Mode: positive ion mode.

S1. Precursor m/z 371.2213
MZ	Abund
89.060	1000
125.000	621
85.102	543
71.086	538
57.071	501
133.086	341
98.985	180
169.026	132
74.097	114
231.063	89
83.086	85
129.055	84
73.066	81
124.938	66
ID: C16H36O7P+; most likely C16H35O7P as [M+H]+. No structure assigned. Class: Organic phosphoric acids and derivatives. Confidence 0.95. Retention time: 888 s.
Candidates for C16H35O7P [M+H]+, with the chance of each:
2-[2-(2-decoxyethoxy)ethoxy]ethyl dihydrogen phosphate, CCCCCCCCCCOCCOCCOCCOP(=O)(O)O (in silico), p=21%
not listed, p=79%
Assigned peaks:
57.071: C4H9+
71.086: C5H11+
73.066: C4H9O+
83.086: C6H11+
85.102: C6H13+
89.060: C4H9O2+
98.985: H4O4P+
125.000: C2H6O4P+
129.055: C6H9O3+
169.026: C4H10O5P+
231.063: C6H16O7P+

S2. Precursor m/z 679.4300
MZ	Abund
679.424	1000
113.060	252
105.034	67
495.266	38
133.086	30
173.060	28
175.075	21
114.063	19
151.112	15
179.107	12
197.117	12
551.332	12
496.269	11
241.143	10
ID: Unassigned. Retention time: 890 s.

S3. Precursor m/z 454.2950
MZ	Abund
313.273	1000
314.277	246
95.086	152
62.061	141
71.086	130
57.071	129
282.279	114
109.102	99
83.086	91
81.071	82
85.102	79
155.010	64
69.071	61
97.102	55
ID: Lipid: LPE 16:0 (C21H44NO7P, [M+H]+). Retention time: 890 s.
Assigned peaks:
57.071: C4H9+
62.061: C2H8NO+
69.071: C5H9+
71.086: C5H11+
81.071: C6H9+
83.086: C6H11+
85.102: C6H13+
95.086: C7H11+
97.102: C7H13+
109.102: C8H13+
155.010: C3H8O5P+

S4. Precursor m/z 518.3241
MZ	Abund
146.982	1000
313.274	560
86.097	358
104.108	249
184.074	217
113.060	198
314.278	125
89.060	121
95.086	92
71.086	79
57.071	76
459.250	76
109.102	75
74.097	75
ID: Level 3: C24H50NO7P | [M+Na]+ | LPC 16:0 or isomer. (lysophosphatidylcholine). Retention time: 892 s.
Assigned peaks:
57.071: C4H9+
71.086: C5H11+
86.097: C5H12N+
95.086: C7H11+
104.108: C5H14NO+
109.102: C8H13+
146.982: C2H5NaO4P+
313.274: C19H37O3+
459.250: C21H41NaO7P+ loss of C3H9N

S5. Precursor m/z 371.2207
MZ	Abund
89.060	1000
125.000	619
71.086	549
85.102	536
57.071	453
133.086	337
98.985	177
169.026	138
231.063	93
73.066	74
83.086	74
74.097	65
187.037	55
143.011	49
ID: C16H36O7P+; most likely C16H35O7P as [M+H]+. No structure assigned. Class: Organic phosphoric acids and derivatives. Confidence 0.95. Retention time: 893 s.
Candidates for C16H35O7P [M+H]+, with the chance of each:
2-[2-(2-decoxyethoxy)ethoxy]ethyl dihydrogen phosphate, CCCCCCCCCCOCCOCCOCCOP(=O)(O)O (in silico), p=21%
not listed, p=79%
Assigned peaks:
57.071: C4H9+
71.086: C5H11+
73.066: C4H9O+
83.086: C6H11+
85.102: C6H13+
89.060: C4H9O2+
98.985: H4O4P+
125.000: C2H6O4P+
143.011: C2H8O5P+
169.026: C4H10O5P+
187.037: C4H12O6P+
231.063: C6H16O7P+

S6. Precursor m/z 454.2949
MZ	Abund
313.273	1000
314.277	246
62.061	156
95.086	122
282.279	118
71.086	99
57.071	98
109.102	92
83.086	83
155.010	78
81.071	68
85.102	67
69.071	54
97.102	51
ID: lysophosphatidylethanolamine; LPE 16:0; C21H44NO7P; [M+H]+. Retention time: 894 s.
Assigned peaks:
57.071: C4H9+
62.061: C2H8NO+
69.071: C5H9+
71.086: C5H11+
81.071: C6H9+
83.086: C6H11+
85.102: C6H13+
95.086: C7H11+
97.102: C7H13+
109.102: C8H13+
155.010: C3H8O5P+
282.279: C18H36NO+
313.273: C19H37O3+

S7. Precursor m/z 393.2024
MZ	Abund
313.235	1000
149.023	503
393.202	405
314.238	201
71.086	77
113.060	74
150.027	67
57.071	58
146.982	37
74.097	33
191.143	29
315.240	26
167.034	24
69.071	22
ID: C16H35NaO7P+; most likely C16H35O7P as [M+Na]+. No structure assigned. Class: Organic phosphoric acids and derivatives. Confidence 0.99. Retention time: 894 s.
Candidates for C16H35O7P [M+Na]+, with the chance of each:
2-[2-(2-decoxyethoxy)ethoxy]ethyl dihydrogen phosphate, CCCCCCCCCCOCCOCCOCCOP(=O)(O)O (in silico), p=16%
CCCCCC(CCC)COCCOCCOCCOP(=O)(O)O (in silico), p=3%
not listed, p=81%
Assigned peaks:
57.071: C4H9+
71.086: C5H11+
113.060: C6H9O2+
313.235: C16H34NaO4+ loss of HPO3
393.202: C16H35NaO7P+ precursor

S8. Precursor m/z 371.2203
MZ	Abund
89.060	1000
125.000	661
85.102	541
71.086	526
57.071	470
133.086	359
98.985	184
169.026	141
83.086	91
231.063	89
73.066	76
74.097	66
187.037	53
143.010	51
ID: C16H36O7P+; most likely C16H35O7P as [M+H]+. No structure assigned. Class: Organic phosphoric acids and derivatives. Confidence 0.95. Retention time: 896 s.
Candidates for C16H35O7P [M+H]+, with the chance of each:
2-[2-(2-decoxyethoxy)ethoxy]ethyl dihydrogen phosphate, CCCCCCCCCCOCCOCCOCCOP(=O)(O)O (in silico), p=21%
not listed, p=79%
Assigned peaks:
57.071: C4H9+
71.086: C5H11+
73.066: C4H9O+
83.086: C6H11+
85.102: C6H13+
89.060: C4H9O2+
98.985: H4O4P+
125.000: C2H6O4P+
143.010: C2H8O5P+
169.026: C4H10O5P+
187.037: C4H12O6P+
231.063: C6H16O7P+

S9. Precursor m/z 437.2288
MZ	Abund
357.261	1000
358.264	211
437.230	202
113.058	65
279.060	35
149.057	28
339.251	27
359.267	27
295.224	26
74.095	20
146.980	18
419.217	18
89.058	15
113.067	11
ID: C18H39NaO8P+; most likely C18H39O8P as [M+Na]+. No structure assigned. Class: Organic phosphoric acids and derivatives. Confidence 0.99. Retention time: 896 s.
Candidates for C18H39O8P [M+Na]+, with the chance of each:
CCCCCCCCCCOCCOCCOCCOCCOP(=O)(O)O, p=48%
not listed, p=52%
Assigned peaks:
113.058: C4H10NaO2+
357.261: C18H38NaO5+ loss of HPO3
437.230: C18H39NaO8P+ precursor

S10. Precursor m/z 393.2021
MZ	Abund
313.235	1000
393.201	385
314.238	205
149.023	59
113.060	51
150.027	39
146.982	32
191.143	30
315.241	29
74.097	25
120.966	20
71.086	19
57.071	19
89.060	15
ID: C16H35NaO7P+; most likely C16H35O7P as [M+Na]+. No structure assigned. Class: Organic phosphoric acids and derivatives. Confidence 0.99. Retention time: 899 s.
Candidates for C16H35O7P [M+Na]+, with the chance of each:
2-[2-(2-decoxyethoxy)ethoxy]ethyl dihydrogen phosphate, CCCCCCCCCCOCCOCCOCCOP(=O)(O)O (in silico), p=16%
CCCCCC(CCC)COCCOCCOCCOP(=O)(O)O (in silico), p=3%
not listed, p=81%
Assigned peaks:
113.060: C6H9O2+
313.235: C16H34NaO4+ loss of HPO3
393.201: C16H35NaO7P+ precursor

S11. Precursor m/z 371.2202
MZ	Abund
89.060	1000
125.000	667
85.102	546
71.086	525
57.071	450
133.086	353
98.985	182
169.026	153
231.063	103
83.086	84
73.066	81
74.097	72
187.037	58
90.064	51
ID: C16H36O7P+; most likely C16H35O7P as [M+H]+. No structure assigned. Class: Organic phosphoric acids and derivatives. Confidence 0.95. Retention time: 900 s.
Candidates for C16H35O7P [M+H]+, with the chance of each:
2-[2-(2-decoxyethoxy)ethoxy]ethyl dihydrogen phosphate, CCCCCCCCCCOCCOCCOCCOP(=O)(O)O (in silico), p=21%
not listed, p=79%
Assigned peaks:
57.071: C4H9+
71.086: C5H11+
73.066: C4H9O+
83.086: C6H11+
85.102: C6H13+
89.060: C4H9O2+
98.985: H4O4P+
125.000: C2H6O4P+
169.026: C4H10O5P+
187.037: C4H12O6P+
231.063: C6H16O7P+

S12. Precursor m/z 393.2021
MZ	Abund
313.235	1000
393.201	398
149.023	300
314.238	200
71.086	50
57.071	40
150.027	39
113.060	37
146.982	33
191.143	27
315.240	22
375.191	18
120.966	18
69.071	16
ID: C16H35NaO7P+; most likely C16H35O7P as [M+Na]+. No structure assigned. Class: Organic phosphoric acids and derivatives. Confidence 0.99. Retention time: 900 s.
Candidates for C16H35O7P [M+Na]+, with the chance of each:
2-[2-(2-decoxyethoxy)ethoxy]ethyl dihydrogen phosphate, CCCCCCCCCCOCCOCCOCCOP(=O)(O)O (in silico), p=16%
CCCCCC(CCC)COCCOCCOCCOP(=O)(O)O (in silico), p=3%
not listed, p=81%
Assigned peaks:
57.071: C4H9+
71.086: C5H11+
313.235: C16H34NaO4+ loss of HPO3
393.201: C16H35NaO7P+ precursor

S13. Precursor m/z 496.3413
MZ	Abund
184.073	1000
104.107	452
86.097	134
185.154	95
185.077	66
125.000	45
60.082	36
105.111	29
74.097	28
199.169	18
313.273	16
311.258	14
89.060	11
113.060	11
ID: Level 3: LPC 16:0 | C24H50NO7P | [M+H]+. The spectrum gives chain length, not branching or attachment site. Retention time: 900 s.
Assigned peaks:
86.097: C5H12N+
104.107: C5H14NO+
125.000: C2H6O4P+
184.073: C5H15NO4P+
185.154: C11H21O2+

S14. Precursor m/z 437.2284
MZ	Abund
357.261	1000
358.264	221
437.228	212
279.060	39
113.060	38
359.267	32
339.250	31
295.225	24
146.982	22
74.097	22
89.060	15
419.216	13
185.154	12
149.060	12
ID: C18H39NaO8P+; most likely C18H39O8P as [M+Na]+. No structure assigned. Class: Organic phosphoric acids and derivatives. Confidence 0.99. Retention time: 902 s.
Candidates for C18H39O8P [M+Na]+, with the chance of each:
CCCCCCCCCCOCCOCCOCCOCCOP(=O)(O)O, p=48%
not listed, p=52%
Assigned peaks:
357.261: C18H38NaO5+ loss of HPO3
437.228: C18H39NaO8P+ precursor

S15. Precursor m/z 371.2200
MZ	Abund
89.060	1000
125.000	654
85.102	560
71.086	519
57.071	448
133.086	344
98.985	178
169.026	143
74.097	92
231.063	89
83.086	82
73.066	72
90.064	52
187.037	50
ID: C16H36O7P+; most likely C16H35O7P as [M+H]+. No structure assigned. Class: Organic phosphoric acids and derivatives. Confidence 0.95. Retention time: 903 s.
Candidates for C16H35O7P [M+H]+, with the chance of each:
2-[2-(2-decoxyethoxy)ethoxy]ethyl dihydrogen phosphate, CCCCCCCCCCOCCOCCOCCOP(=O)(O)O (in silico), p=21%
not listed, p=79%
Assigned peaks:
57.071: C4H9+
71.086: C5H11+
73.066: C4H9O+
83.086: C6H11+
85.102: C6H13+
89.060: C4H9O2+
98.985: H4O4P+
125.000: C2H6O4P+
169.026: C4H10O5P+
187.037: C4H12O6P+
231.063: C6H16O7P+

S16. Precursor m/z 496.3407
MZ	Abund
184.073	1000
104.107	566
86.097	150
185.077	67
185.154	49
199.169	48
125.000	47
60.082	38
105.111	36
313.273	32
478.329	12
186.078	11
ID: LPC 16:0, C24H50NO7P, [M+H]+; lysophosphatidylcholine by its class-specific fragments. Retention time: 905 s.
Assigned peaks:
86.097: C5H12N+
104.107: C5H14NO+
125.000: C2H6O4P+
184.073: C5H15NO4P+
185.154: C11H21O2+
199.169: C12H23O2+

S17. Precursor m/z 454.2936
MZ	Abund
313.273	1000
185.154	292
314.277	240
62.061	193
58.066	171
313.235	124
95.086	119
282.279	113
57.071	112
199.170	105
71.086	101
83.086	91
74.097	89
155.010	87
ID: lysophosphatidylethanolamine; LPE 16:0; C21H44NO7P; [M+H]+. The spectrum gives chain length, not branching or attachment site. Retention time: 906 s.
Assigned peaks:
57.071: C4H9+
58.066: C3H8N+
62.061: C2H8NO+
71.086: C5H11+
74.097: C4H12N+
83.086: C6H11+
95.086: C7H11+
155.010: C3H8O5P+
185.154: C11H21O2+
199.170: C12H23O2+
282.279: C18H36NO+

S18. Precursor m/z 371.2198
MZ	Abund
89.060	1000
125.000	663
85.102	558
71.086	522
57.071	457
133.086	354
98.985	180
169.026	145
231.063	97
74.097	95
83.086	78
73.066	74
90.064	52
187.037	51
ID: C16H36O7P+; most likely C16H35O7P as [M+H]+. No structure assigned. Class: Organic phosphoric acids and derivatives. Confidence 0.95. Retention time: 906 s.
Candidates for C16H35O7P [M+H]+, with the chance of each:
2-[2-(2-decoxyethoxy)ethoxy]ethyl dihydrogen phosphate, CCCCCCCCCCOCCOCCOCCOP(=O)(O)O (in silico), p=21%
not listed, p=79%
Assigned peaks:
57.071: C4H9+
71.086: C5H11+
73.066: C4H9O+
83.086: C6H11+
85.102: C6H13+
89.060: C4H9O2+
98.985: H4O4P+
125.000: C2H6O4P+
169.026: C4H10O5P+
187.037: C4H12O6P+
231.063: C6H16O7P+

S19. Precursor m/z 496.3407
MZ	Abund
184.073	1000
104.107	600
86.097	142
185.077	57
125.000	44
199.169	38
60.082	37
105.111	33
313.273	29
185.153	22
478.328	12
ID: [M+H]+ of LPC 16:0, C24H50NO7P (rule-based lipid annotation). Branching and the place of the chain on the backbone are not determined. Retention time: 906 s.
Assigned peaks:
86.097: C5H12N+
104.107: C5H14NO+
125.000: C2H6O4P+
184.073: C5H15NO4P+

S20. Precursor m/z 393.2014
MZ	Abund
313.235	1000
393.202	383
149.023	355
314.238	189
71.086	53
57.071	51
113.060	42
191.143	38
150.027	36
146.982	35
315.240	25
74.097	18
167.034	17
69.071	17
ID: C16H35NaO7P+; most likely C16H35O7P as [M+Na]+. No structure assigned. Class: Organic phosphoric acids and derivatives. Confidence 0.99. Retention time: 907 s.
Candidates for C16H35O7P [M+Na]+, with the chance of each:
2-[2-(2-decoxyethoxy)ethoxy]ethyl dihydrogen phosphate, CCCCCCCCCCOCCOCCOCCOP(=O)(O)O (in silico), p=16%
CCCCCC(CCC)COCCOCCOCCOP(=O)(O)O (in silico), p=3%
not listed, p=81%
Assigned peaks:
57.071: C4H9+
71.086: C5H11+
113.060: C6H9O2+
313.235: C16H34NaO4+ loss of HPO3
393.202: C16H35NaO7P+ precursor

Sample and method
Organism: Theonella swinhoei
Mass spectrometer: Q Exactive
Study design: Extracts of whole Theonella swinhoei (yellow chemotype) sponge were compared with two Entotheonella-enriched cell fractions obtained by differential centrifugation. The aim is to link the sponge's polyketides and modified peptides to the Entotheonella symbiont.
Strain: yellow chemotype
Project: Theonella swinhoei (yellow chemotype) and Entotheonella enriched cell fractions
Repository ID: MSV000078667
